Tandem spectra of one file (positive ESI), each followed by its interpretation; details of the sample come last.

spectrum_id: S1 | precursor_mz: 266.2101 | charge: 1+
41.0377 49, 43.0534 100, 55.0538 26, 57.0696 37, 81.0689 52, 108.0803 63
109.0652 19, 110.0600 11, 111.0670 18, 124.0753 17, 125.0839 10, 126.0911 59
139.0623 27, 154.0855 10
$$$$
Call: Likely formula C16H27NO2 ([M+H]+, ion C16H28NO2+). Confidence 0.98. tR 5.2 min.
Assigned peaks: m/z 154.0855 C8H12NO2+; m/z 139.0623 C7H9NO2+•; m/z 126.0911 C7H12NO+; m/z 124.0753 C7H10NO+; m/z 110.0600 C6H8NO+; m/z 109.0652 C7H9O+; m/z 108.0803 C7H10N+; m/z 81.0689 C6H9+; m/z 57.0696 C4H9+; m/z 55.0538 C4H7+; m/z 43.0534 C3H7+; m/z 41.0377 C3H5+

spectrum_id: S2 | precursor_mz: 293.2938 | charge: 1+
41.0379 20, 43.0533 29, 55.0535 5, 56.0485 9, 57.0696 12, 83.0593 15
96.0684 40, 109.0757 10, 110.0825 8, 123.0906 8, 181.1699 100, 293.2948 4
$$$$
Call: Ion formula C19H37N2+; adduct and structure open. Confidence 0.93. tR 5.6 min.
Chance of each structure for C19H37N2 [M]+: 2-heptyl-1-methyl-3-octylimidazol-1-ium, CCCCCCCCn1cc[n+](C)c1CCCCCCC, p=39%; not listed, p=61%
Assigned peaks: m/z 293.2948 C19H37N2+ precursor; m/z 181.1699 C11H21N2+; m/z 123.0906 C7H11N2+; m/z 109.0757 C6H9N2+; m/z 83.0593 C4H7N2+; m/z 57.0696 C4H9+; m/z 56.0485 C3H6N+; m/z 55.0535 C4H7+; m/z 43.0533 C3H7+; m/z 41.0379 C3H5+

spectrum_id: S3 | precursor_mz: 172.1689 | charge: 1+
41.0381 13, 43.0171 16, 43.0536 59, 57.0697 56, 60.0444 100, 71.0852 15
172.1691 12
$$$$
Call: Ion formula C10H22NO+; adduct and structure open. Confidence 1.00. tR 4.3 min.
Assigned peaks: m/z 172.1691 C10H22NO+ precursor; m/z 71.0852 C5H11+; m/z 60.0444 C2H6NO+; m/z 57.0697 C4H9+; m/z 43.0536 C3H7+; m/z 43.0171 C2H3O+; m/z 41.0381 C3H5+

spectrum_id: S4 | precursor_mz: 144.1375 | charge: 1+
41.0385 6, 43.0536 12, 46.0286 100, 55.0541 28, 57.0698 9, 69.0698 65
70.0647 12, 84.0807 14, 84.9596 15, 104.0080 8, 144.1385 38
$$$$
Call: Likely formula C8H17NO ([M+H]+, ion C8H18NO+). Confidence 0.97. tR 4.6 min.
Assigned peaks: m/z 144.1385 C8H18NO+ precursor; m/z 84.0807 C5H10N+ (loss of C3H8O); m/z 70.0647 C4H8N+ (loss of C4H10O); m/z 69.0698 C5H9+ (loss of C3H9NO); m/z 57.0698 C4H9+ (loss of C4H9NO); m/z 55.0541 C4H7+ (loss of C4H11NO); m/z 46.0286 CH4NO+ (loss of C7H14); m/z 43.0536 C3H7+; m/z 41.0385 C3H5+

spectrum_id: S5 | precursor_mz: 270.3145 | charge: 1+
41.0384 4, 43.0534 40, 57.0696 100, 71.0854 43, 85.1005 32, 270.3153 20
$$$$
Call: Ion formula C18H40N+; adduct and structure open. Class: Organonitrogen compounds. Confidence 1.00. tR 6.1 min.
Assigned peaks: m/z 270.3153 C18H40N+ precursor; m/z 85.1005 C6H13+; m/z 71.0854 C5H11+; m/z 57.0696 C4H9+; m/z 43.0534 C3H7+; m/z 41.0384 C3H5+

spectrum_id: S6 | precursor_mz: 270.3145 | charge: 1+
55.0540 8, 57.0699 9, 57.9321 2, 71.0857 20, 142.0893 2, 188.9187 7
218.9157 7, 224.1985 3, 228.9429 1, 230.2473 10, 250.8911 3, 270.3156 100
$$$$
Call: Ion formula C18H40N+; adduct and structure open. Confidence 1.00. tR 4.2 min.
Assigned peaks: m/z 270.3156 C18H40N+ precursor; m/z 71.0857 C5H11+; m/z 57.0699 C4H9+; m/z 55.0540 C4H7+

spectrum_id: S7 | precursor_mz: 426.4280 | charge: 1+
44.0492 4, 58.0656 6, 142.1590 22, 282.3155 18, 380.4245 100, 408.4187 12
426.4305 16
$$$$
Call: Likely formula C27H55NO2 ([M+H]+, ion C27H56NO2+). Confidence 0.77. tR 5.5 min.
Assigned peaks: m/z 426.4305 C27H56NO2+ precursor; m/z 408.4187 C27H54NO+ (loss of H2O); m/z 380.4245 C26H54N+ (loss of CH2O2); m/z 282.3155 C19H40N+; m/z 142.1590 C9H20N+; m/z 58.0656 C3H8N+; m/z 44.0492 C2H6N+

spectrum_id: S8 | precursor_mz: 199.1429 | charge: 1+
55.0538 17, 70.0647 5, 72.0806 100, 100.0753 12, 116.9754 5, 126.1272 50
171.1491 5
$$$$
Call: Ion formula C10H19N2O2+; adduct and structure open. Class: Carboxylic acids and derivatives. Confidence 1.00. tR 2.4 min.
Assigned peaks: m/z 171.1491 C9H19N2O+ (loss of CO); m/z 126.1272 C8H16N+ (loss of C2H3NO2); m/z 100.0753 C5H10NO+ (loss of C5H9NO); m/z 72.0806 C4H10N+; m/z 70.0647 C4H8N+; m/z 55.0538 C4H7+

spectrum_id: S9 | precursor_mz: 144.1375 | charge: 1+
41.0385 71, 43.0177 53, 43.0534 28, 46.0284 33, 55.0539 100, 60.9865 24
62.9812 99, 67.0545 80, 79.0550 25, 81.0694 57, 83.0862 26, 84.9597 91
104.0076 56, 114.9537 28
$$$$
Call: Likely formula C8H17NO ([M+H]+, ion C8H18NO+). Confidence 0.91. tR 2.7 min.
Chance of each structure for C8H17NO [M+H]+: 8-aminooctanal, NCCCCCCCC=O, p=4%; 2-aminooct-4-en-1-ol, CCCC=CCC(N)CO, p=3%; Pseudoconhydrine, CCCC1CCC(O)CN1, p=3%; not listed, p=90%
Assigned peaks: m/z 83.0862 C6H11+ (loss of C2H7NO); m/z 81.0694 C6H9+ (loss of C2H9NO); m/z 79.0550 C6H7+ (loss of C2H11NO); m/z 67.0545 C5H7+ (loss of C3H11NO); m/z 55.0539 C4H7+ (loss of C4H11NO); m/z 46.0284 CH4NO+ (loss of C7H14); m/z 43.0534 C3H7+; m/z 43.0177 C2H3O+; m/z 41.0385 C3H5+

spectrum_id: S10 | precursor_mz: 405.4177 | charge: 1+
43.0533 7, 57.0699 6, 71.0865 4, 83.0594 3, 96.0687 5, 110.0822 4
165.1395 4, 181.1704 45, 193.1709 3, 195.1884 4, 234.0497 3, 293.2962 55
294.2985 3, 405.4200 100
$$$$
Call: Likely formula C27H53N2 ([M]+, ion C27H53N2+). Confidence 0.92. tR 5.4 min.
Chance of each structure for C27H53N2 [M]+: 1,2,3-trioctylimidazol-1-ium, CCCCCCCCc1n(CCCCCCCC)cc[n+]1CCCCCCCC, p=39%; 2-heptyl-1-nonyl-3-octylimidazol-1-ium, CCCCCCCCC[n+]1ccn(CCCCCCCC)c1CCCCCCC, p=3%; not listed, p=58%
Assigned peaks: m/z 405.4200 C27H53N2+ precursor; m/z 293.2962 C19H37N2+; m/z 193.1709 C12H21N2+; m/z 181.1704 C11H21N2+; m/z 165.1395 C10H17N2+; m/z 83.0594 C4H7N2+; m/z 71.0865 C5H11+; m/z 57.0699 C4H9+; m/z 43.0533 C3H7+

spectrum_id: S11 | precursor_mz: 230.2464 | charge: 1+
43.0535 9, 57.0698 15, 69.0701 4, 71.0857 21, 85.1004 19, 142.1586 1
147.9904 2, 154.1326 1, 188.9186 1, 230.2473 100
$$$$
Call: Ion formula C14H32NO+; adduct and structure open. Confidence 1.00. tR 3.6 min.
Assigned peaks: m/z 230.2473 C14H32NO+ precursor; m/z 142.1586 C9H20N+ (loss of C5H12O); m/z 85.1004 C6H13+; m/z 71.0857 C5H11+; m/z 69.0701 C5H9+; m/z 57.0698 C4H9+; m/z 43.0535 C3H7+

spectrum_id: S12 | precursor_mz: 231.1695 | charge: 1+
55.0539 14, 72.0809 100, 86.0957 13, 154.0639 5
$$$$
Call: Likely formula C11H22N2O3 ([M+H]+, ion C11H23N2O3+). Confidence 0.99. tR 2.4 min.
Chance of each structure for C11H22N2O3 [M+H]+: Valylleucine, CC(C)CC(NC(=O)C(N)C(C)C)C(=O)O, p=8%; ValylIsoleucine, CCC(C)C(NC(=O)C(N)C(C)C)C(=O)O, p=5%; not listed, p=87%
Assigned peaks: m/z 86.0957 C5H12N+; m/z 72.0809 C4H10N+; m/z 55.0539 C4H7+

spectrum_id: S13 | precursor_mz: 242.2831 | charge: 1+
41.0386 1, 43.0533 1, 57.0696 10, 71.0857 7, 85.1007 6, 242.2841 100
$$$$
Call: Ion formula C16H36N+; adduct and structure open. Confidence 1.00. tR 5.6 min.
Assigned peaks: m/z 242.2841 C16H36N+ precursor; m/z 85.1007 C6H13+; m/z 71.0857 C5H11+; m/z 57.0696 C4H9+; m/z 43.0533 C3H7+; m/z 41.0386 C3H5+

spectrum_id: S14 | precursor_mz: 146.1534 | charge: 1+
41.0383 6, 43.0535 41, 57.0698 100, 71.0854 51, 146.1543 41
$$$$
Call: Ion formula C8H20NO+; adduct and structure open. Class: Organonitrogen compounds. Confidence 1.00. tR 3.3 min.
Assigned peaks: m/z 146.1543 C8H20NO+ precursor; m/z 71.0854 C5H11+ (loss of C3H9NO); m/z 57.0698 C4H9+ (loss of C4H11NO); m/z 43.0535 C3H7+; m/z 41.0383 C3H5+

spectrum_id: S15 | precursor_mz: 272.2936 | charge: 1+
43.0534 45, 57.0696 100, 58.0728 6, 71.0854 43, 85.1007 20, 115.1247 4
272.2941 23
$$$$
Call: Ion formula C17H38NO+; adduct and structure open. Confidence 1.00. tR 4.5 min.
Assigned peaks: m/z 272.2941 C17H38NO+ precursor; m/z 85.1007 C6H13+; m/z 71.0854 C5H11+; m/z 57.0696 C4H9+; m/z 43.0534 C3H7+

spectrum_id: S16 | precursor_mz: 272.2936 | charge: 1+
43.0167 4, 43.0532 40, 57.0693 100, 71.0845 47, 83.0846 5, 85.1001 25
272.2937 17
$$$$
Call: Ion formula C17H38NO+; adduct and structure open. Confidence 1.00. tR 5.8 min.
Assigned peaks: m/z 272.2937 C17H38NO+ precursor; m/z 85.1001 C6H13+; m/z 83.0846 C6H11+; m/z 71.0845 C5H11+; m/z 57.0693 C4H9+; m/z 43.0532 C3H7+; m/z 43.0167 C2H3O+

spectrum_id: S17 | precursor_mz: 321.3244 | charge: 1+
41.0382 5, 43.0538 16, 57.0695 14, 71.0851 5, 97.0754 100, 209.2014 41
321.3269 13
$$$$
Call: Likely formula C21H41N2 ([M]+, ion C21H41N2+). Class: Azoles. Confidence 0.92. tR 6.0 min.
Chance of each structure for C21H41N2 [M]+: 2-ethyl-1,3-dioctylimidazol-1-ium, CCCCCCCCn1cc[n+](CCCCCCCC)c1CC, p=17%; not listed, p=83%
Assigned peaks: m/z 321.3269 C21H41N2+ precursor; m/z 209.2014 C13H25N2+; m/z 97.0754 C5H9N2+; m/z 71.0851 C5H11+; m/z 57.0695 C4H9+; m/z 43.0538 C3H7+; m/z 41.0382 C3H5+

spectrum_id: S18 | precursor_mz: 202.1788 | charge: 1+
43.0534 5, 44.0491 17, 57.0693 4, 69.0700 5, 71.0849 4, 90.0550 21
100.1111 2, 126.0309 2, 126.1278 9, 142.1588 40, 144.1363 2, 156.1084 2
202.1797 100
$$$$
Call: Likely formula C11H23NO2 ([M+H]+, ion C11H24NO2+). Confidence 0.98. tR 3.5 min.
Chance of each structure for C11H23NO2 [M+H]+: 3-(octylamino)propanoic acid, CCCCCCCCNCCC(=O)O, p=19%; methyl 2-(octylamino)acetate, CCCCCCCCNCC(=O)OC, p=7%; not listed, p=74%
Assigned peaks: m/z 202.1797 C11H24NO2+ precursor; m/z 142.1588 C9H20N+ (loss of C2H4O2); m/z 126.1278 C8H16N+ (loss of C3H8O2); m/z 100.1111 C6H14N+; m/z 90.0550 C3H8NO2+; m/z 71.0849 C5H11+; m/z 69.0700 C5H9+; m/z 57.0693 C4H9+; m/z 44.0491 C2H6N+; m/z 43.0534 C3H7+

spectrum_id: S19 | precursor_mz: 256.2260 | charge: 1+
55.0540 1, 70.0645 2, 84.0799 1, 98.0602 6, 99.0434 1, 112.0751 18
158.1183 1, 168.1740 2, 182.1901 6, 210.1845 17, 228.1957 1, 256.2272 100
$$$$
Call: Likely formula C15H29NO2 ([M+H]+, ion C15H30NO2+). Confidence 0.99. tR 4.1 min.
Chance of each structure for C15H29NO2 [M+H]+: CCCCCCCCNC(=CC(=O)OCC)CC (in silico), p=7%; CCCCCCCCNC(C)=C(C)C(=O)OCC (in silico), p=3%; not listed, p=90%
Assigned peaks: m/z 256.2272 C15H30NO2+ precursor; m/z 228.1957 C13H26NO2+ (loss of C2H4); m/z 210.1845 C13H24NO+ (loss of C2H6O); m/z 182.1901 C12H24N+ (loss of C3H6O2); m/z 168.1740 C11H22N+ (loss of C4H8O2); m/z 158.1183 C8H16NO2+ (loss of C7H14); m/z 112.0751 C6H10NO+; m/z 99.0434 C5H7O2+; m/z 98.0602 C5H8NO+; m/z 84.0799 C5H10N+; m/z 70.0645 C4H8N+; m/z 55.0540 C4H7+

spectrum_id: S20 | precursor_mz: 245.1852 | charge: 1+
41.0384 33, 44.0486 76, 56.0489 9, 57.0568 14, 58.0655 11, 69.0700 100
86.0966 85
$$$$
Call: Likely formula C12H24N2O3 ([M+H]+, ion C12H25N2O3+). Class: Carboxylic acids and derivatives. Confidence 0.99. tR 2.0 min.
Assigned peaks: m/z 86.0966 C5H12N+; m/z 69.0700 C5H9+; m/z 58.0655 C3H8N+; m/z 56.0489 C3H6N+; m/z 44.0486 C2H6N+; m/z 41.0384 C3H5+

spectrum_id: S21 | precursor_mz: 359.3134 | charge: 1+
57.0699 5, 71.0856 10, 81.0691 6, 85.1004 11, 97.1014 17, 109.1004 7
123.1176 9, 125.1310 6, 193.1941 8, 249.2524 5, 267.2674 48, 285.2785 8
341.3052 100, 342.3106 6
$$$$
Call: C21H42O4, [M+H]+: MG 18:0 or an isomer (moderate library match). tR 1.3 min.
Assigned peaks: m/z 341.3052 C21H41O3+ (loss of H2O); m/z 285.2785 C18H37O2+ (loss of C3H6O2); m/z 267.2674 C18H35O+ (loss of C3H8O3); m/z 123.1176 C9H15+; m/z 109.1004 C8H13+; m/z 97.1014 C7H13+; m/z 85.1004 C6H13+; m/z 81.0691 C6H9+; m/z 71.0856 C5H11+; m/z 57.0699 C4H9+

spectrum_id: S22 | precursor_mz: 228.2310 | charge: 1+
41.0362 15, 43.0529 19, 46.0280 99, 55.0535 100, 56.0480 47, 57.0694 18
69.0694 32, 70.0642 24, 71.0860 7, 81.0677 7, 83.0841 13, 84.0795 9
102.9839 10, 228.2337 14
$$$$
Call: Likely formula C14H29NO ([M+H]+, ion C14H30NO+). Confidence 0.94. tR 6.2 min.
Chance of each structure for C14H29NO [M+H]+: N-tetradecylidenehydroxylamine, CCCCCCCCCCCCCC=NO, p=18%; N-tridecylmethanimine oxide, C=[N+]([O-])CCCCCCCCCCCCC, p=4%; not listed, p=78%
Assigned peaks: m/z 228.2337 C14H30NO+ precursor; m/z 71.0860 C5H11+; m/z 70.0642 C4H8N+; m/z 69.0694 C5H9+; m/z 57.0694 C4H9+; m/z 55.0535 C4H7+; m/z 46.0280 CH4NO+

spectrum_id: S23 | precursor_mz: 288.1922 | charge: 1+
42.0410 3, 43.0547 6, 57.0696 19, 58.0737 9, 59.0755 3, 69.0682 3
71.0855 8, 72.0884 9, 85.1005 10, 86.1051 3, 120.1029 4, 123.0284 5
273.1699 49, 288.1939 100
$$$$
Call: Ion formula C16H27NNaO2+; adduct and structure open. Another ion of the same compound would help confirm this. Confidence 0.96. tR 5.2 min.
Assigned peaks: m/z 288.1939 C16H27NNaO2+ precursor; m/z 273.1699 C15H24NNaO2+•; m/z 85.1005 C6H13+; m/z 71.0855 C5H11+; m/z 57.0696 C4H9+; m/z 43.0547 C3H7+

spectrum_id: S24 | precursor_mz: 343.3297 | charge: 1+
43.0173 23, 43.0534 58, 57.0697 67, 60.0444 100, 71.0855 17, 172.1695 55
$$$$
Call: Ion formula C20H43N2O2+; adduct and structure open. Confidence 1.00. tR 4.3 min.
Assigned peaks: m/z 172.1695 C10H22NO+; m/z 71.0855 C5H11+; m/z 60.0444 C2H6NO+; m/z 57.0697 C4H9+; m/z 43.0534 C3H7+; m/z 43.0173 C2H3O+

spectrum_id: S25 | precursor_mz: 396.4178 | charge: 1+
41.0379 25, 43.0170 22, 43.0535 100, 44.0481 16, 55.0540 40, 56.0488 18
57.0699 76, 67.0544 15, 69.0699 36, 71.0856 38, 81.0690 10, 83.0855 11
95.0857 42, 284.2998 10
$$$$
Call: Likely formula C26H53NO ([M+H]+, ion C26H54NO+). Confidence 0.87. tR 5.1 min.
Assigned peaks: m/z 95.0857 C7H11+; m/z 83.0855 C6H11+; m/z 81.0690 C6H9+; m/z 71.0856 C5H11+; m/z 69.0699 C5H9+; m/z 67.0544 C5H7+; m/z 57.0699 C4H9+; m/z 56.0488 C3H6N+; m/z 55.0540 C4H7+; m/z 43.0535 C3H7+; m/z 43.0170 C2H3O+; m/z 41.0379 C3H5+

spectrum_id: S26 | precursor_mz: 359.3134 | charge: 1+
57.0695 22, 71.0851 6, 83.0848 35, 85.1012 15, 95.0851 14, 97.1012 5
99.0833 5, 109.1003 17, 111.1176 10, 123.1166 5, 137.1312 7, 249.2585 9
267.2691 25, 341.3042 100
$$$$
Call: Level 3: C21H42O4 | [M+H]+ | MG 18:0 or isomer. tR 0.4 min.
Assigned peaks: m/z 341.3042 C21H41O3+ (loss of H2O); m/z 267.2691 C18H35O+ (loss of C3H8O3); m/z 249.2585 C18H33+; m/z 137.1312 C10H17+; m/z 123.1166 C9H15+; m/z 111.1176 C8H15+; m/z 109.1003 C8H13+; m/z 97.1012 C7H13+; m/z 95.0851 C7H11+; m/z 85.1012 C6H13+; m/z 83.0848 C6H11+; m/z 71.0851 C5H11+; m/z 57.0695 C4H9+

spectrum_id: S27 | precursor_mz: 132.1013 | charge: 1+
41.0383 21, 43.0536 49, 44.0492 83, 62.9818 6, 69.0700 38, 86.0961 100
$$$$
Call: [M+H]+ of C6H13NO2. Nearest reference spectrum Leucine, CC(C)CC(N)C(=O)O; the fit is partial, so an isomer is as likely. The isomer Isoleucine (CCC(C)C(N)C(=O)O) fits about as well. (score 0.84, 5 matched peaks). tR 1.4 min.
Assigned peaks: m/z 86.0961 C5H12N+ (loss of CH2O2); m/z 69.0700 C5H9+ (loss of CH5NO2); m/z 44.0492 C2H6N+ (loss of C4H8O2); m/z 43.0536 C3H7+ (loss of C3H7NO2); m/z 41.0383 C3H5+ (loss of C3H9NO2)

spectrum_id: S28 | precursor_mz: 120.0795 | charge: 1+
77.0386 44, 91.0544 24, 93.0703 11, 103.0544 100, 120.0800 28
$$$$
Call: Ion formula C8H10N+; adduct and structure open. Confidence 1.00. tR 1.5 min.
Assigned peaks: m/z 120.0800 C8H10N+ precursor; m/z 103.0544 C8H7+ (loss of NH3); m/z 93.0703 C7H9+ (loss of HCN); m/z 91.0544 C7H7+ (loss of CH3N); m/z 77.0386 C6H5+ (loss of C2H5N)

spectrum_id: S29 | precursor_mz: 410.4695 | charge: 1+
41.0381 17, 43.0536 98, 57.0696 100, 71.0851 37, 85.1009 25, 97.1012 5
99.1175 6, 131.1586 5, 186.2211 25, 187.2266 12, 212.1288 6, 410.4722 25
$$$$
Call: Ion formula C28H60N+; adduct and structure open. Confidence 0.99. tR 5.8 min.
Assigned peaks: m/z 410.4722 C28H60N+ precursor; m/z 186.2211 C12H28N+; m/z 99.1175 C7H15+; m/z 97.1012 C7H13+; m/z 85.1009 C6H13+; m/z 71.0851 C5H11+; m/z 57.0696 C4H9+; m/z 43.0536 C3H7+; m/z 41.0381 C3H5+

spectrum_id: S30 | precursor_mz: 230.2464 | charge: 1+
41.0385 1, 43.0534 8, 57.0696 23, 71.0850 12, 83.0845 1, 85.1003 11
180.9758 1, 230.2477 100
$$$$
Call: Ion formula C14H32NO+; adduct and structure open. Confidence 1.00. tR 5.1 min.
Assigned peaks: m/z 230.2477 C14H32NO+ precursor; m/z 85.1003 C6H13+; m/z 83.0845 C6H11+; m/z 71.0850 C5H11+; m/z 57.0696 C4H9+; m/z 43.0534 C3H7+; m/z 41.0385 C3H5+

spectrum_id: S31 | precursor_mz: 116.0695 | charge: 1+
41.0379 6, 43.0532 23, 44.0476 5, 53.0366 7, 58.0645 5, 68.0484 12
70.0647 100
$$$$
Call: Level 2: Proline | C5H9NO2 | [M+H]+ | O=C(O)C1CCCN1. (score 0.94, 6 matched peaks). tR 1.1 min.
Assigned peaks: m/z 70.0647 C4H8N+ pyrrolinium (proline/pyrrolidine immonium); m/z 68.0484 C4H6N+ (loss of CH4O2); m/z 43.0532 C3H7+ (loss of C2H3NO2); m/z 41.0379 C3H5+ (loss of C2H5NO2)

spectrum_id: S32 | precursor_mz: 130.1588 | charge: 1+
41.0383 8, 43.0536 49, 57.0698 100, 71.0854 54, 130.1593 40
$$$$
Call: Ion formula C8H20N+; adduct and structure open. Confidence 1.00. tR 3.2 min.
Assigned peaks: m/z 130.1593 C8H20N+ precursor; m/z 71.0854 C5H11+ (loss of C3H9N); m/z 57.0698 C4H9+ (loss of C4H11N); m/z 43.0536 C3H7+ (loss of C5H13N); m/z 41.0383 C3H5+ (loss of C5H15N)

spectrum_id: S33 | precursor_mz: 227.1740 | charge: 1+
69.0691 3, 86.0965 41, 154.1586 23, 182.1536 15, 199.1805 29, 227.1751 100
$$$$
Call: Ion formula C12H23N2O2+; adduct and structure open. Confidence 1.00. tR 3.1 min.
Assigned peaks: m/z 227.1751 C12H23N2O2+ precursor; m/z 199.1805 C11H23N2O+ (loss of CO); m/z 182.1536 C11H20NO+ (loss of CH3NO); m/z 154.1586 C10H20N+ (loss of C2H3NO2); m/z 86.0965 C5H12N+; m/z 69.0691 C5H9+

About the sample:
Sample origin: Phaeobacter piscinae
MS platform: 6540 Q-TOF LC/MS
Study design: Phaeobacter piscinae S26 wild type was compared with a TDA-deficient tdaB deletion mutant grown stagnant in IOCG medium. Metabolomes were sampled at 17 h (exponential) and 72 h (stationary) to see how loss of TDA changes the secondary metabolome.
Genome: PRJNA266107
Time: 17 h
Strain: S26
Title: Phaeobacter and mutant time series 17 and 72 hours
